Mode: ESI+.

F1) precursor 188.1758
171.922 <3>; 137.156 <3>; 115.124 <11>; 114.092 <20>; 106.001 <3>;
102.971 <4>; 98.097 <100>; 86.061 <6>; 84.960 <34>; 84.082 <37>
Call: Likely formula C9H21N3O ([M+H]+, ion C9H22N3O+). (p = 0.96). tR 0.5 min.
Annotated peaks: m/z 115.124 C6H15N2+ (C3H7NO lost); m/z 114.092 C6H12NO+ (C3H10N2 lost); m/z 98.097 C6H12N+ (C3H10N2O lost); m/z 86.061 C4H8NO+; m/z 84.082 C5H10N+

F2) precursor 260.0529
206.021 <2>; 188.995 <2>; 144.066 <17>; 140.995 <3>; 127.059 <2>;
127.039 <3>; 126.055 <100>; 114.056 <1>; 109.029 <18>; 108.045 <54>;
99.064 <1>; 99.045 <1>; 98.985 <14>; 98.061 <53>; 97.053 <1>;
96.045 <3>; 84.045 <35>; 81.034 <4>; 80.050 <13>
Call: Neutral formula C6H14NO8P ([M+H]+); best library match Glucosamine 6-phosphate, SMILES NC1C(O)OC(COP(=O)(O)O)C(O)C1O. Class: Organic oxygen compounds > Organooxygen compounds. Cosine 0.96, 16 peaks. tR 0.6 min.
Annotated peaks: m/z 206.021 C6H9NO5P+ (3 H2O lost); m/z 188.995 C6H6O5P+ (H9NO3 lost); m/z 140.995 C2H6O5P+; m/z 127.039 C6H7O3+; m/z 126.055 C6H8NO2+; m/z 114.056 C5H8NO2+; m/z 109.029 C6H5O2+; m/z 108.045 C6H6NO+; m/z 98.985 H4O4P+; m/z 98.061 C5H8NO+; m/z 96.045 C5H6NO+; m/z 84.045 C4H6NO+; m/z 81.034 C5H5O+; m/z 80.050 C5H6N+

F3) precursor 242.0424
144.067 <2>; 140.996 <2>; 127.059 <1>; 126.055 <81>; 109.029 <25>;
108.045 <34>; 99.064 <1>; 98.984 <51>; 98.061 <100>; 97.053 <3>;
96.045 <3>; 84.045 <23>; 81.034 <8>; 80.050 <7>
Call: Ion formula C6H13NO7P+; adduct and structure open. Likely class: Organooxygen compounds. (p = 1.00). tR 0.6 min.
Annotated peaks: m/z 126.055 C6H8NO2+; m/z 109.029 C6H5O2+; m/z 108.045 C6H6NO+; m/z 98.984 H4O4P+; m/z 98.061 C5H8NO+; m/z 84.045 C4H6NO+; m/z 81.034 C5H5O+; m/z 80.050 C5H6N+

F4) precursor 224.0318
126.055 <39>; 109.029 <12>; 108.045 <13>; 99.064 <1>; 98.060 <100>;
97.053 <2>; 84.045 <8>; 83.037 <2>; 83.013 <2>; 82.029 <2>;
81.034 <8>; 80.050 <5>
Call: Ion formula C6H11NO6P+; adduct and structure open. (p = 1.00). tR 0.6 min.
Annotated peaks: m/z 126.055 C6H8NO2+ (H3PO4 lost); m/z 109.029 C6H5O2+; m/z 108.045 C6H6NO+; m/z 98.060 C5H8NO+; m/z 84.045 C4H6NO+; m/z 81.034 C5H5O+; m/z 80.050 C5H6N+

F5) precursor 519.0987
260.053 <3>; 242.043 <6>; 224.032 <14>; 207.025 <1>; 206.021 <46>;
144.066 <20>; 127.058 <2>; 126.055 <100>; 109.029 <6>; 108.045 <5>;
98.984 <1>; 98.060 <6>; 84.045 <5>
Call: Ion formula C12H29N2O16P2+; adduct and structure open. (p = 0.99). tR 0.6 min.
Annotated peaks: m/z 242.043 C6H13NO7P+; m/z 224.032 C6H11NO6P+; m/z 206.021 C6H9NO5P+; m/z 144.066 C6H10NO3+; m/z 126.055 C6H8NO2+; m/z 109.029 C6H5O2+; m/z 108.045 C6H6NO+; m/z 98.060 C5H8NO+; m/z 84.045 C4H6NO+
Ranked candidates for C6H14NO8P [2M+H]+: Glucosamine 6-phosphate, NC1C(O)OC(COP(=O)(O)O)C(O)C1O: 30%; 3-amino-3-deoxy-6-O-phosphono-glucopyranose, NC1C(O)C(O)OC(COP(=O)(O)O)C1O: 5%; something else: 65%

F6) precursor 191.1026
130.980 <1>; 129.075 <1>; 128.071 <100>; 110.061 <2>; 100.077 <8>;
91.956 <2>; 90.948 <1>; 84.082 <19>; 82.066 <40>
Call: Neutral formula C7H14N2O4 ([M+H]+); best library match 2,6-diaminopimelic acid, SMILES NC(CCCC(N)C(=O)O)C(=O)O. Belongs to Organic acids and derivatives > Carboxylic acids and derivatives. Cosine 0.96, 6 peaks. tR 0.7 min.
Annotated peaks: m/z 128.071 C6H10NO2+ (CH5NO2 lost); m/z 110.061 C6H8NO+ (CH7NO3 lost); m/z 100.077 C5H10NO+ (C2H5NO3 lost); m/z 84.082 C5H10N+; m/z 82.066 C5H8N+

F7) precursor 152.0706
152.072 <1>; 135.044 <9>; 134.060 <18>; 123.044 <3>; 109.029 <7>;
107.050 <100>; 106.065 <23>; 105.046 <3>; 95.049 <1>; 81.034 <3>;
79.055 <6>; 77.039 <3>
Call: Ion formula C8H10NO2+; adduct and structure open. Likely class: Phenols. (p = 1.00). tR 0.8 min.
Annotated peaks: m/z 152.072 C8H10NO2+ precursor; m/z 135.044 C8H7O2+ (NH3 lost); m/z 134.060 C8H8NO+ (H2O lost); m/z 109.029 C6H5O2+ (C2H5N lost); m/z 107.050 C7H7O+ (CH3NO lost); m/z 106.065 C7H8N+ (CH2O2 lost); m/z 79.055 C6H7+ (C2H3NO2 lost)
Ranked candidates for C8H11NO3 [M+H-H2O]+: Norepinephrine, NCC(O)c1ccc(O)c(O)c1: 34%; 2-(2-amino-1-hydroxyethyl)benzene-1,4-diol, NCC(O)c1cc(O)ccc1O: 3%; something else: 63%

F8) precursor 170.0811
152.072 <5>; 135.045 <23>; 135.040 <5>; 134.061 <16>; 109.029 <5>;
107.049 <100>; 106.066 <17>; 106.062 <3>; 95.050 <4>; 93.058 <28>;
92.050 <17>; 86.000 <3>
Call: Level 3: C8H11NO3 | [M+H]+ | Norepinephrine or isomer | c1cc(C(O)CN)cc(O)c1O. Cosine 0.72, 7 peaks. tR 0.8 min.
Annotated peaks: m/z 152.072 C8H10NO2+ (H2O lost); m/z 135.045 C8H7O2+ (H2O + NH3 lost); m/z 134.061 C8H8NO+ (2 H2O lost); m/z 109.029 C6H5O2+ (C2H7NO lost); m/z 107.049 C7H7O+ (CH5NO2 lost); m/z 106.066 C7H8N+ (CH2O2 + H2O lost); m/z 95.050 C6H7O+ (C2H5NO2 lost)

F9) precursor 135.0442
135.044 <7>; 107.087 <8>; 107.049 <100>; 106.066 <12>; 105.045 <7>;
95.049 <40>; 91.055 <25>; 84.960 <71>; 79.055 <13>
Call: Ion formula C8H7O2+; adduct and structure open. May be an in-source fragment. (p = 1.00). tR 0.8 min.
Annotated peaks: m/z 135.044 C8H7O2+ precursor; m/z 107.049 C7H7O+ (CO lost); m/z 91.055 C7H7+ (CO2 lost); m/z 79.055 C6H7+ (C2O2 lost)

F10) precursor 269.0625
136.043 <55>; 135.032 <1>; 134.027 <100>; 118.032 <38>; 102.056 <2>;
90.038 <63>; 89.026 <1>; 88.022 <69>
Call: Neutral formula C8H16N2O4S2 ([M+H]+); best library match Homocystine, SMILES NC(CCSSCCC(N)C(=O)O)C(=O)O. Belongs to Organic acids and derivatives > Carboxylic acids and derivatives. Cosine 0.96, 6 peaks. tR 0.9 min.
Annotated peaks: m/z 136.043 C4H10NO2S+ from *SCCC(N)C(=O)O; m/z 134.027 C4H8NO2S+ from *SCCC(N)C(=O)O; m/z 118.032 C4H8NOS+; m/z 90.038 C3H8NS+; m/z 88.022 C3H6NS+

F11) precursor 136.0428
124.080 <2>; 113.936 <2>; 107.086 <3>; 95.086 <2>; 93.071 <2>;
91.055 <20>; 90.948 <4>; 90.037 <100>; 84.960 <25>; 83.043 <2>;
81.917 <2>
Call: Likely formula C4H9NO2S ([M+H]+, ion C4H10NO2S+). Likely class: Carboxylic acids and derivatives. (p = 1.00). tR 0.9 min.
Annotated peaks: m/z 90.037 C3H8NS+ (CH2O2 lost)
Ranked candidates for C4H9NO2S [M+H]+: Homocysteine, NC(CCS)C(=O)O: 34%; something else: 66%

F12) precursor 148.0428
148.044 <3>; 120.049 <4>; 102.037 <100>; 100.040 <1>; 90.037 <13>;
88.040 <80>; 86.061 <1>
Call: Ion formula C5H10NO2S+; adduct and structure open. (p = 1.00). tR 1.0 min.
Annotated peaks: m/z 148.044 C5H10NO2S+ precursor; m/z 102.037 C4H8NS+ (CH2O2 lost); m/z 90.037 C3H8NS+ (C2H2O2 lost); m/z 88.040 C3H6NO2+ (C2H4S lost)
Ranked candidates for C5H9NO2S [M+H]+: 1,3-thiazinane-4-carboxylic acid, O=C(O)C1CCSCN1: 9%; O=C1SCCC1NCO (in silico): 3%; thiomorpholine-3-carboxylic acid, O=C(O)C1CSCCN1: 3%; something else: 85%

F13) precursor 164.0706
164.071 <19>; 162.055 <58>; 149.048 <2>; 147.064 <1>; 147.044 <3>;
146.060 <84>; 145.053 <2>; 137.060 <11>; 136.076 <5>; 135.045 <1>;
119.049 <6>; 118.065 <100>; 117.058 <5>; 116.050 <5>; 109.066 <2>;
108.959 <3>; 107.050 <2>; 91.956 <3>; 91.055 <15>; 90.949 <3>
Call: Ion formula C9H10NO2+; adduct and structure open. (p = 1.00). tR 1.0 min.
Annotated peaks: m/z 164.071 C9H10NO2+ precursor; m/z 146.060 C9H8NO+ (H2O lost); m/z 137.060 C8H9O2+ (HCN lost); m/z 136.076 C8H10NO+ (CO lost); m/z 119.049 C8H7O+ (CH3NO lost); m/z 118.065 C8H8N+ (CH2O2 lost); m/z 116.050 C8H6N+ (CH4O2 lost); m/z 91.055 C7H7+ (C2H3NO2 lost)

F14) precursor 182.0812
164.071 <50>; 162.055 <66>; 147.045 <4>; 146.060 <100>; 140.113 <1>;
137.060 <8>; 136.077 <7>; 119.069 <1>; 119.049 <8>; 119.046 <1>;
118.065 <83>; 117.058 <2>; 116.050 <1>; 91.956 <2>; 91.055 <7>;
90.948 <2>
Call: Likely formula C9H11NO3 ([M+H]+, ion C9H12NO3+). (p = 0.93). tR 1.1 min.
Annotated peaks: m/z 164.071 C9H10NO2+ (H2O lost); m/z 147.045 C9H7O2+ (H2O + NH3 lost); m/z 146.060 C9H8NO+ (2 H2O lost); m/z 137.060 C8H9O2+ (CH3NO lost); m/z 136.077 C8H10NO+ (CH2O2 lost); m/z 119.049 C8H7O+ (CH5NO2 lost); m/z 118.065 C8H8N+ (CH2O2 + H2O lost); m/z 91.055 C7H7+ (C2H5NO3 lost)
Ranked candidates for C9H11NO3 [M+H]+: Threo-3-Phenylserine, NC(C(=O)O)C(O)c1ccccc1: 13%; something else: 87%

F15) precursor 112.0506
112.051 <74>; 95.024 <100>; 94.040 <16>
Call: Likely formula C4H5N3O ([M+H]+, ion C4H6N3O+). (p = 1.00). tR 1.3 min.
Annotated peaks: m/z 112.051 C4H6N3O+ precursor; m/z 95.024 C4H3N2O+ (NH3 lost); m/z 94.040 C4H4N3+ (H2O lost)
Ranked candidates for C4H5N3O [M+H]+: Cytosine, N=c1ccnc(O)[nH]1: 31%; Isocytosine, Nc1nc(=O)cc[nH]1: 9%; something else: 60%

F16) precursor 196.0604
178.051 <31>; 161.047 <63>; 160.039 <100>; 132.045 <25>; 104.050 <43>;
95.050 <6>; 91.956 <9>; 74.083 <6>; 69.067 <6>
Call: Likely formula C9H9NO4 ([M+H]+, ion C9H10NO4+). (p = 0.93). tR 3.5 min.
Annotated peaks: m/z 178.051 C9H8NO3+ (H2O lost); m/z 161.047 C9H7NO2+•; m/z 160.039 C9H6NO2+ (2 H2O lost); m/z 132.045 C8H6NO+ (CH2O2 + H2O lost); m/z 104.050 C7H6N+ (C2H4O4 lost); m/z 95.050 C6H7O+
Ranked candidates for C9H9NO4 [M+H]+: 3-ethyl-2-nitrobenzoic acid, CCc1cccc(C(=O)O)c1[N+](=O)[O-]: 14%; 2-hydroxy-3H-isoquinoline-1,3,4-triol, OC1=c2ccccc2=C(O)N(O)C1O: 5%; 4,7,8-trihydroxy-3,4-dihydro-2H-isoquinolin-1-one, O=C1NCC(O)c2ccc(O)c(O)c21: 3%; 3-[4-hydroxy-3-(hydroxyamino)phenyl]prop-2-enoic acid, O=C(O)C=Cc1ccc(O)c(NO)c1: 3%; 4-[(E)-3-hydroxyprop-1-enyl]-2-nitrophenol, O=[N+]([O-])c1cc(C=CCO)ccc1O: 3%; something else: 72%

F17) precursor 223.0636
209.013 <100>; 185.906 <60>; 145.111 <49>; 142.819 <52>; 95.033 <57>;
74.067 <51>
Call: Unassigned. tR 4.4 min.

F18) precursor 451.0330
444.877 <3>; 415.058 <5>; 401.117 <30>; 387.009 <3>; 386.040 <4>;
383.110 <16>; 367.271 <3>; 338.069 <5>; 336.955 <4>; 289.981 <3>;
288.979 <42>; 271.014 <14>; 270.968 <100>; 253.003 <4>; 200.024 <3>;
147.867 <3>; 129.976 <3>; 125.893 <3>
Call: No confident match or formula. tR 5.8 min.

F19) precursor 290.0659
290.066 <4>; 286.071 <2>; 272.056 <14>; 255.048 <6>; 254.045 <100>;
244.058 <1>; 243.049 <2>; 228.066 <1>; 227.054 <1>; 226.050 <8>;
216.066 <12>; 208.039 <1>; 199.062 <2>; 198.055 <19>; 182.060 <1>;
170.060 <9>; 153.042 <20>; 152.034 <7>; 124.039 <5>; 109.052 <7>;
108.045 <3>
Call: Likely formula C14H11NO6 ([M+H]+, ion C14H12NO6+). Likely class: Benzene and substituted derivatives. (p = 0.99). tR 7.6 min.
Annotated peaks: m/z 290.066 C14H12NO6+ precursor; m/z 272.056 C14H10NO5+ (H2O lost); m/z 254.045 C14H8NO4+ (2 H2O lost); m/z 226.050 C13H8NO3+ (CH2O2 + H2O lost); m/z 216.066 C12H10NO3+ (C2H2O3 lost); m/z 198.055 C12H8NO2+ (C2H4O4 lost); m/z 170.060 C11H8NO+; m/z 153.042 C7H7NO3+•; m/z 152.034 C7H6NO3+; m/z 124.039 C6H6NO2+
Ranked candidates for C14H11NO6 [M+H]+: 5-(3-carboxy-4-hydroxyanilino)-2-hydroxybenzoic acid, O=C(O)c1cc(Nc2ccc(O)c(C(=O)O)c2)ccc1O: 19%; something else: 81%

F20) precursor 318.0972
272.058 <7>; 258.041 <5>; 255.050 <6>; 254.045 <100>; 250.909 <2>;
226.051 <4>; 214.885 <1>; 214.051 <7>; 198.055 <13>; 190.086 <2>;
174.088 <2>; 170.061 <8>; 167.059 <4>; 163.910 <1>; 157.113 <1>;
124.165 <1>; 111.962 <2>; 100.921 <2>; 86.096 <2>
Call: Ion formula C16H16NO6+; adduct and structure open. (p = 0.91). tR 7.6 min.
Annotated peaks: m/z 258.041 C13H8NO5+ (C3H8O lost); m/z 254.045 C14H8NO4+ (C2H8O2 lost); m/z 214.051 C12H8NO3+; m/z 198.055 C12H8NO2+; m/z 170.061 C11H8NO+

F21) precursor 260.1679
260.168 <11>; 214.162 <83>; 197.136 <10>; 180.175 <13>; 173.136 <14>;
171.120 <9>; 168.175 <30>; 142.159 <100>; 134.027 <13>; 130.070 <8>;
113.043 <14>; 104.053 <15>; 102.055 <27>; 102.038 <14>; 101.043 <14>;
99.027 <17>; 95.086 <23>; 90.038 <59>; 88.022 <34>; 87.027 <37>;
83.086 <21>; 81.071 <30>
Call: Likely formula C13H25NO2S ([M+H]+, ion C13H26NO2S+). Likely class: Carboxylic acids and derivatives. (p = 0.83). tR 9.5 min.
Annotated peaks: m/z 260.168 C13H26NO2S+ precursor; m/z 214.162 C12H24NS+ (CH2O2 lost); m/z 197.136 C12H21S+ (CH5NO2 lost); m/z 180.175 C12H22N+ (CH4O2S lost); m/z 173.136 C10H21S+ (C3H5NO2 lost); m/z 171.120 C10H19S+ (C3H7NO2 lost); m/z 168.175 C11H22N+ (C2H4O2S lost); m/z 142.159 C9H20N+; m/z 134.027 C4H8NO2S+; m/z 130.070 C6H12NS+; m/z 113.043 C6H9S+; m/z 104.053 C4H10NS+; m/z 102.055 C4H8NO2+; m/z 102.038 C4H8NS+; m/z 101.043 C5H9S+; m/z 99.027 C5H7S+; m/z 95.086 C7H11+; m/z 90.038 C3H8NS+; m/z 88.022 C3H6NS+; m/z 87.027 C4H7S+; m/z 83.086 C6H11+; m/z 81.071 C6H9+
Ranked candidates for C13H25NO2S [M+H]+: CCCCCCCCC1NC(C(=O)O)CCS1 (in silico): 8%; CCCCCCC=CCNC(CCS)C(=O)O (in silico): 7%; something else: 85%

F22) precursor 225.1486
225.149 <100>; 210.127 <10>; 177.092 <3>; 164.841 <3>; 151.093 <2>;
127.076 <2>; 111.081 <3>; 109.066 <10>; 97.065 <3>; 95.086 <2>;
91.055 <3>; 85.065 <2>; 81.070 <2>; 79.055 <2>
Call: Likely formula C13H20O3 ([M+H]+, ion C13H21O3+). Likely class: Pyrans. (p = 0.95). tR 9.5 min.
Annotated peaks: m/z 225.149 C13H21O3+ precursor; m/z 177.092 C11H13O2+ (C2H8O lost); m/z 127.076 C7H11O2+ (C6H10O lost); m/z 111.081 C7H11O+; m/z 109.066 C7H9O+; m/z 97.065 C6H9O+; m/z 95.086 C7H11+; m/z 91.055 C7H7+; m/z 85.065 C5H9O+; m/z 81.070 C6H9+; m/z 79.055 C6H7+

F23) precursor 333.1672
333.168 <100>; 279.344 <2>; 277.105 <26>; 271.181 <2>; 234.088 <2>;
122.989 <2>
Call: Ion formula C17H26NaO5+; adduct and structure open. (p = 0.91). tR 9.6 min.
Annotated peaks: m/z 333.168 C17H26NaO5+ precursor; m/z 277.105 C13H18NaO5+ (C4H8 lost)

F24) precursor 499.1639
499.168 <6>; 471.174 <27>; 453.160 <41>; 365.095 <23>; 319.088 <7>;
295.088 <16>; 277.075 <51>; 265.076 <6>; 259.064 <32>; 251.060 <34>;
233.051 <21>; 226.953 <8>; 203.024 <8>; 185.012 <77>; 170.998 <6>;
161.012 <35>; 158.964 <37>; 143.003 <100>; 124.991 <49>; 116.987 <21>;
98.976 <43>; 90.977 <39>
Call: Not annotated. tR 9.7 min.

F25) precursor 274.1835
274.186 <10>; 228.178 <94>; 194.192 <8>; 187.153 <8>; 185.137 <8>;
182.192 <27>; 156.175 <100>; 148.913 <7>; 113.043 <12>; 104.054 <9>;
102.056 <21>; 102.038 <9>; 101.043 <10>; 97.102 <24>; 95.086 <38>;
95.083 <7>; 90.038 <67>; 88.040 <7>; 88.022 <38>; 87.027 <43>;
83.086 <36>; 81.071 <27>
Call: Likely formula C14H27NO2S ([M+H]+, ion C14H28NO2S+). Likely class: Carboxylic acids and derivatives. (p = 0.99). tR 9.7 min.
Annotated peaks: m/z 274.186 C14H28NO2S+ precursor; m/z 228.178 C13H26NS+ (CH2O2 lost); m/z 194.192 C13H24N+ (CH4O2S lost); m/z 187.153 C11H23S+ (C3H5NO2 lost); m/z 185.137 C11H21S+ (C3H7NO2 lost); m/z 156.175 C10H22N+; m/z 113.043 C6H9S+; m/z 104.054 C4H10NS+; m/z 102.056 C4H8NO2+; m/z 102.038 C4H8NS+; m/z 101.043 C5H9S+; m/z 97.102 C7H13+; m/z 95.086 C7H11+; m/z 90.038 C3H8NS+; m/z 88.040 C3H6NO2+; m/z 88.022 C3H6NS+; m/z 87.027 C4H7S+; m/z 83.086 C6H11+; m/z 81.071 C6H9+
Ranked candidates for C14H27NO2S [M+H]+: CCCCCC=CCCCNC(CCS)C(=O)O: 39%; 2-nonyl-1,3-thiazinane-4-carboxylic acid, CCCCCCCCCC1NC(C(=O)O)CCS1: 39%; something else: 22%

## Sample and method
Mass spectrometer: Thermo Fusion
Run type: standard
Material: metabolite standards
Dataset: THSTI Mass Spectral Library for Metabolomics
Keywords: metabolomics, standards
